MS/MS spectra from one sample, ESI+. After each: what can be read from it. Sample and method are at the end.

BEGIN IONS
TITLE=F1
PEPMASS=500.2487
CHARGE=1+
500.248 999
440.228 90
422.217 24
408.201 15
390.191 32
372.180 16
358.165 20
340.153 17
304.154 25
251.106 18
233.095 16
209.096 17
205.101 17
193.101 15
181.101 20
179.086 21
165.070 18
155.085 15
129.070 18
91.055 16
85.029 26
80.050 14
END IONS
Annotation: Tentative composition C24H38NO10+. Estimated probability 0.65. CE 27.5.
Assigned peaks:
- m/z 500.248 precursor
- m/z 440.228 C22H34NO8+
- m/z 422.217 C22H32NO7+
- m/z 408.201 C21H30NO7+
- m/z 390.191 C21H28NO6+
- m/z 372.180 C21H26NO5+
- m/z 340.153 C17H24O7+•
- m/z 304.154 C17H22NO4+
- m/z 251.106 C17H15O2+
- m/z 233.095 C17H13O+
- m/z 209.096 C15H13O+
- m/z 205.101 C16H13+
- m/z 193.101 C15H13+
- m/z 181.101 C14H13+
- m/z 179.086 C14H11+
- m/z 165.070 C13H9+
- m/z 155.085 C12H11+
- m/z 129.070 C10H9+
- m/z 91.055 C7H7+
- m/z 85.029 C4H5O2+
- m/z 80.050 C5H6N+

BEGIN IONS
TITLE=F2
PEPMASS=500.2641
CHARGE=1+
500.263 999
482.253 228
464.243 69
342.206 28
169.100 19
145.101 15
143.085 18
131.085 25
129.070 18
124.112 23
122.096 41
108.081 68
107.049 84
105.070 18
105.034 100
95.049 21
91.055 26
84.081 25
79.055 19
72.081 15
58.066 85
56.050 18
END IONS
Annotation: C28H38NO7+; most likely C28H37NO7 as [M+H]+. No structure assigned. Estimated probability 0.95. CE 27.5.
Assigned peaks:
- m/z 500.263 precursor
- m/z 482.253 C28H36NO6+
- m/z 464.243 C28H34NO5+
- m/z 342.206 C21H28NO3+
- m/z 145.101 C11H13+
- m/z 143.085 C11H11+
- m/z 131.085 C10H11+
- m/z 129.070 C10H9+
- m/z 124.112 C8H14N+
- m/z 122.096 C8H12N+
- m/z 108.081 C7H10N+
- m/z 107.049 C7H7O+
- m/z 105.070 C8H9+
- m/z 105.034 C7H5O+
- m/z 95.049 C6H7O+
- m/z 91.055 C7H7+
- m/z 84.081 C5H10N+
- m/z 79.055 C6H7+
- m/z 72.081 C4H10N+
- m/z 58.066 C3H8N+
- m/z 56.050 C3H6N+

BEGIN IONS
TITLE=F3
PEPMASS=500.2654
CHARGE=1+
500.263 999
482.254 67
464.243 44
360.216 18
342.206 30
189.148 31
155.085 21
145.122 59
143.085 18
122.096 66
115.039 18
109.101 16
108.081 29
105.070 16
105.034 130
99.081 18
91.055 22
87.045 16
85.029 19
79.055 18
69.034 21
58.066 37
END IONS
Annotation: C28H38NO7+; most likely C28H37NO7 as [M+H]+. No structure assigned. Estimated probability 0.98. CE 27.5.
Assigned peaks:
- m/z 500.263 precursor
- m/z 482.254 C28H36NO6+
- m/z 464.243 C28H34NO5+
- m/z 360.216 C21H30NO4+
- m/z 342.206 C21H28NO3+
- m/z 189.148 C10H21O3+
- m/z 155.085 C12H11+
- m/z 145.122 C8H17O2+
- m/z 143.085 C11H11+
- m/z 122.096 C8H12N+
- m/z 115.039 C5H7O3+
- m/z 109.101 C8H13+
- m/z 108.081 C7H10N+
- m/z 105.070 C8H9+
- m/z 105.034 C7H5O+
- m/z 99.081 C6H11O+
- m/z 91.055 C7H7+
- m/z 87.045 C4H7O2+
- m/z 85.029 C4H5O2+
- m/z 79.055 C6H7+
- m/z 69.034 C4H5O+
- m/z 58.066 C3H8N+

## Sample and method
Study organism: Aconitum carmichaelii
Instrument: Q Exactive
Title: Reference metabolome of Aconitum carmichaelii, several tissues, redundant spectra removed
